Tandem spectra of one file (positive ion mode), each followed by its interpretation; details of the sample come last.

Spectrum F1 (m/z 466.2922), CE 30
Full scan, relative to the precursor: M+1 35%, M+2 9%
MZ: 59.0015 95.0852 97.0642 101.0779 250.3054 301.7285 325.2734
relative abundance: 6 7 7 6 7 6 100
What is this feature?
[M+H]+ of LPE 17:1, C22H44NO7P (rule-based lipid annotation). tR 2.6 min.
Peak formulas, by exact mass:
95.0852 C7H11+
97.0642 C6H9O+
325.2734 C20H37O3+

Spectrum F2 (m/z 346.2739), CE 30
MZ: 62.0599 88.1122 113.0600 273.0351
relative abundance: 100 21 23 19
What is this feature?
The ion is C22H36NO2+. tR 2.6 min.
Peak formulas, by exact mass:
62.0599 C2H8NO+
88.1122 C5H14N+
113.0600 C6H9O2+

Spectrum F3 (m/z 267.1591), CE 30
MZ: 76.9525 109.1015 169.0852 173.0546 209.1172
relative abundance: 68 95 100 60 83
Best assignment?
The ion is C15H23O4+. tR 2.6 min.
Peak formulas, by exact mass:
109.1015 C8H13+
169.0852 C9H13O3+ (loss of C6H10O)
209.1172 C12H17O3+ (loss of C3H6O)

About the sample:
Organism: Caenorhabditis elegans
Mass spectrometer: Thermo Orbitrap ID-X Tribrid
This injection: genotype: wild type; time: day 1 adult; material: whole worms (day 1 adults); medium: NGM plates with OP50, 51 mM NaCl; method: positive mode lipidomics, C18; sample source: C.Elegans tissue
Data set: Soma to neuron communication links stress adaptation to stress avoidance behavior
